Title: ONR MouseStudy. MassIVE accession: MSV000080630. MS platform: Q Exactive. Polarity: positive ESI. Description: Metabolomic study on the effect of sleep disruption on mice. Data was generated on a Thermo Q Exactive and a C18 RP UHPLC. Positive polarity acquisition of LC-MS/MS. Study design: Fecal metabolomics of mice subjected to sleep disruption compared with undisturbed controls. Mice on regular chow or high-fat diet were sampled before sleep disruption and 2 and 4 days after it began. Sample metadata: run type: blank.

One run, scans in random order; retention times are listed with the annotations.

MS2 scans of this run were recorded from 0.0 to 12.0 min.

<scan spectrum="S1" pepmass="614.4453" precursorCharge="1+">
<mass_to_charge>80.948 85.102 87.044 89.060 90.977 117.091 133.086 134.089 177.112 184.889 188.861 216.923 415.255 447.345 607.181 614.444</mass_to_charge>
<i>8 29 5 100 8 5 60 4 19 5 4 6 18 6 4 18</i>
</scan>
C30H64NO11+; most likely C30H60O11 as [M+NH4]+. No structure assigned. Class: Carboxylic acids and derivatives. It comes off at 9.2 min.
Peak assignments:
m/z 85.102 C6H13+
m/z 87.044 C4H7O2+
m/z 89.060 C4H9O2+
m/z 117.091 C6H13O2+
m/z 133.086 C6H13O3+
m/z 177.112 C8H17O4+
m/z 614.444 precursor
Possible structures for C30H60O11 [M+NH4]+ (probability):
CCCCCCCCCCCOCCOCCOCCOCCOCCOCCOCCOCCOCCC(=O)O (in silico) (0.11)
CCCCCCCCCCCC(=O)OCCOCCOCCOCCOCCOCCOCCOCCOCCO (0.06)
CCCCCCCCCCCOCCOCCOCCOCCOCCOCCOCCOCCOCC(=O)OC (in silico) (0.06)
none of these (0.77)

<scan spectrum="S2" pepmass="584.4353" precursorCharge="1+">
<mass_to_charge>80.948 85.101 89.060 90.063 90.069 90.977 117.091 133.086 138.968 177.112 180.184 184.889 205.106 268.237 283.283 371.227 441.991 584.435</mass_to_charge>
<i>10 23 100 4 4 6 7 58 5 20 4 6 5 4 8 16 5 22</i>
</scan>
C29H62NO10+; most likely C29H58O10 as [M+NH4]+. No structure assigned. Class: Carboxylic acids and derivatives. It comes off at 9.4 min.
Peak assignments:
m/z 85.101 C6H13+
m/z 89.060 C4H9O2+
m/z 117.091 C6H13O2+
m/z 133.086 C6H13O3+
m/z 177.112 C8H17O4+
m/z 205.106 C9H17O5+
m/z 371.227 C16H35O9+
m/z 584.435 precursor
Possible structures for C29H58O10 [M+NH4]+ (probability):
CCCCCCCCCCCCOCCOCCOCCOCCOCCOCCOCCOCCOC=O (in silico) (0.12)
CCCCCCCCCCCCOCCOCCOCCOCCOCCOCCOCCOCCC(=O)O (0.03)
none of these (0.85)

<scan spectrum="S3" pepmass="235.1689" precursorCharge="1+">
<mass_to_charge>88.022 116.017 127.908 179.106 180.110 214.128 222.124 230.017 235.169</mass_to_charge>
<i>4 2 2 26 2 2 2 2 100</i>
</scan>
The ion is C15H23O2+. It comes off at 12.0 min.
Peak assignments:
m/z 179.106 C11H15O2+
m/z 235.169 precursor

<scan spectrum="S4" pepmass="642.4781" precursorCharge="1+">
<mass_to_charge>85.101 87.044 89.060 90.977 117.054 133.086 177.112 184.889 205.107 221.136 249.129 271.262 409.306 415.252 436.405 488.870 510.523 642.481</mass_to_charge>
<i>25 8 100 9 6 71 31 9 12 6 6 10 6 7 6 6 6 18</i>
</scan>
C32H68NO11+; most likely C32H64O11 as [M+NH4]+. No structure assigned. Class: Carboxylic acids and derivatives. It comes off at 9.5 min.
Peak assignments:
m/z 85.101 C6H13+
m/z 87.044 C4H7O2+
m/z 89.060 C4H9O2+
m/z 117.054 C5H9O3+
m/z 133.086 C6H13O3+
m/z 177.112 C8H17O4+
m/z 205.107 C9H17O5+
m/z 271.262 C17H35O2+
m/z 642.481 precursor

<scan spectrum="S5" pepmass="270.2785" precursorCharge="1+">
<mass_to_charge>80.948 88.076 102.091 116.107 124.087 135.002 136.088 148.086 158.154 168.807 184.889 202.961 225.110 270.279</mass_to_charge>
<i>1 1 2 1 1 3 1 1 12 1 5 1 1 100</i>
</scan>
C17H36NO+; most likely C17H35NO as [M+H]+. No structure assigned. It comes off at 9.5 min.
Peak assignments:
m/z 88.076 C4H10NO+
m/z 102.091 C5H12NO+
m/z 116.107 C6H14NO+
m/z 158.154 C9H20NO+
m/z 270.279 precursor
Possible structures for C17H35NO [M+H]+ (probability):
N-octylnonanamide, CCCCCCCCNC(=O)CCCCCCCC (0.46)
N-dodecylpentanamide, CCCCCCCCCCCCNC(=O)CCCC (0.11)
7-methyl-N-octyloctanamide, CCCCCCCCNC(=O)CCCCCC(C)C (0.05)
none of these (0.38)

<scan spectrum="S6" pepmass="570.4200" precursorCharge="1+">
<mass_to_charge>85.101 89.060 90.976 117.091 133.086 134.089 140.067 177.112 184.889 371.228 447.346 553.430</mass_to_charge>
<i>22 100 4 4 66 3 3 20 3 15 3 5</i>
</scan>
C28H60NO10+; most likely C28H56O10 as [M+NH4]+. No structure assigned. Class: Carboxylic acids and derivatives. It comes off at 9.2 min.
Peak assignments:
m/z 85.101 C6H13+
m/z 89.060 C4H9O2+
m/z 133.086 C6H13O3+
m/z 177.112 C8H17O4+
m/z 371.228 C16H35O9+

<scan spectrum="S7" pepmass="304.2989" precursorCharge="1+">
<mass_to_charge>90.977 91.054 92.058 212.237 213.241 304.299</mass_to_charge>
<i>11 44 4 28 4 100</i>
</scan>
[M]+ of C21H38N: Benzododecinium, CCCCCCCCCCCC[N+](C)(C)Cc1ccccc1, or an isomer much like it. Class: Benzene and substituted derivatives. It comes off at 8.8 min.
Peak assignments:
m/z 91.054 C7H7+
m/z 212.237 C14H30N+
m/z 304.299 precursor
Possible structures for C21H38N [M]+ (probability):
Benzododecinium, CCCCCCCCCCCC[N+](C)(C)Cc1ccccc1 (0.46)
none of these (0.54)

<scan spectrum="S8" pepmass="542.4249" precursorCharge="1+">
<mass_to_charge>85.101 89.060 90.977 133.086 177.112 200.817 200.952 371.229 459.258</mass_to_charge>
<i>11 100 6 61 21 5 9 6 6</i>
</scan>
C27H60NO9+; most likely C27H56O9 as [M+NH4]+. No structure assigned. Class: Organooxygen compounds. It comes off at 9.0 min.
Peak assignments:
m/z 85.101 C6H13+
m/z 89.060 C4H9O2+
m/z 133.086 C6H13O3+
m/z 177.112 C8H17O4+
m/z 371.229 C16H35O9+
Possible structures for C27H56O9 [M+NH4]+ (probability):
CCCCCCCCCCCOCCOCCOCCOCCOCCOCCOCCOCCO (0.18)
CCCCCCCCCC(C)OCCOCCOCCOCCOCCOCCOCCOCCO (in silico) (0.10)
CCCCCCCCC(CC)OCCOCCOCCOCCOCCOCCOCCOCCO (in silico) (0.04)
none of these (0.68)

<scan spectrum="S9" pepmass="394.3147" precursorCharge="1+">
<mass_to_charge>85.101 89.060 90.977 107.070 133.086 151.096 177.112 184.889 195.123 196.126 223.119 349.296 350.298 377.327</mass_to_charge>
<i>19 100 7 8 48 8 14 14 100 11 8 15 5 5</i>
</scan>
C20H44NO6+; most likely C20H40O6 as [M+NH4]+. No structure assigned. Class: Carboxylic acids and derivatives. It comes off at 9.3 min.
Peak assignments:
m/z 85.101 C6H13+
m/z 89.060 C4H9O2+
m/z 107.070 C4H11O3+
m/z 133.086 C6H13O3+
m/z 151.096 C6H15O4+
m/z 177.112 C8H17O4+
m/z 195.123 C8H19O5+
m/z 349.296 C19H41O5+
Possible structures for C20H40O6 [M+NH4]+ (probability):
CCCCCCCCCCCOCCOCCOCCOCCOC=O (in silico) (0.11)
CCCCCCCCC=COCCOCCOCCOCCOCCO (in silico) (0.03)
none of these (0.86)

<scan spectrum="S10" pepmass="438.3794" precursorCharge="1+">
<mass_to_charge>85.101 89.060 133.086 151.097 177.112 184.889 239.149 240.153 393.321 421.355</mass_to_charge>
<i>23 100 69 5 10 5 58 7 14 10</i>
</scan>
C23H52NO6+; most likely C23H48O6 as [M+NH4]+. No structure assigned. Class: Organooxygen compounds. It comes off at 9.2 min.
Peak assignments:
m/z 85.101 C6H13+
m/z 151.097 C6H15O4+
m/z 239.149 C10H23O6+
m/z 393.321 C21H45O6+
Possible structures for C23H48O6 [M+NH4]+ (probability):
2-[2-[2-[2-(2-tridecoxyethoxy)ethoxy]ethoxy]ethoxy]ethanol, CCCCCCCCCCCCCOCCOCCOCCOCCOCCO (0.30)
none of these (0.70)

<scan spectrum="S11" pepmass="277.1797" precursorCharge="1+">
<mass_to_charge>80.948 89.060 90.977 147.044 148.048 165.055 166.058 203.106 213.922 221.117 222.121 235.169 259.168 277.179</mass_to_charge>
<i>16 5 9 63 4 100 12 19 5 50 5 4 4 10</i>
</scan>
The ion is C17H25O3+. Class: Cinnamic acids and derivatives. It comes off at 8.6 min.
Peak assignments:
m/z 147.044 C9H7O2+
m/z 165.055 C9H9O3+
m/z 203.106 C13H15O2+
m/z 221.117 C13H17O3+
m/z 235.169 C15H23O2+
m/z 277.179 precursor

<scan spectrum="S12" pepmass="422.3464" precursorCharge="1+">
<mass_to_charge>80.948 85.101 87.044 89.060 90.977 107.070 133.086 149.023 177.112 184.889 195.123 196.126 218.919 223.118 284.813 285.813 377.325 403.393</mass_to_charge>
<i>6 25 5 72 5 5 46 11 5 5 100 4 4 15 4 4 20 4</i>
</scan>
C22H48NO6+; most likely C22H44O6 as [M+NH4]+. No structure assigned. Class: Carboxylic acids and derivatives. It comes off at 9.5 min.
Peak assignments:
m/z 85.101 C6H13+
m/z 87.044 C4H7O2+
m/z 107.070 C4H11O3+
m/z 195.123 C8H19O5+
m/z 223.118 C9H19O6+
m/z 377.325 C21H45O5+
Possible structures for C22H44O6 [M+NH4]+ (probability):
CCCCCCCCCCCCCOCCOCCOCCOCCOC=O (in silico) (0.12)
none of these (0.88)

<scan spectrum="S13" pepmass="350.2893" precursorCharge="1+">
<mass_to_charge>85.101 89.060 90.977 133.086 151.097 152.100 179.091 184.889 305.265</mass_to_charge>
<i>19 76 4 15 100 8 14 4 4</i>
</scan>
C18H40NO5+; most likely C18H36O5 as [M+NH4]+. No structure assigned. It comes off at 9.3 min.
Peak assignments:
m/z 85.101 C6H13+
m/z 151.097 C6H15O4+
m/z 179.091 C7H15O5+
Possible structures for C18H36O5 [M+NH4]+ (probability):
CCCCCCCCCCCOCCOCCOCCOC=O (in silico) (0.15)
none of these (0.85)

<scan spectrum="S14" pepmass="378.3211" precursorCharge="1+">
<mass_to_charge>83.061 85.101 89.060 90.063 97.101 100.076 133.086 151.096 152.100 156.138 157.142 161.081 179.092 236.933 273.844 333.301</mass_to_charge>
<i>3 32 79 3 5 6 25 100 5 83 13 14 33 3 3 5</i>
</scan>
Ion formula probably C20H44NO5+. It comes off at 9.6 min.
Peak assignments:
m/z 85.101 C6H13+
m/z 97.101 C7H13+
m/z 151.096 C6H15O4+
m/z 156.138 C9H18NO+
m/z 161.081 C7H13O4+
m/z 179.092 C7H15O5+
m/z 333.301 C19H41O4+
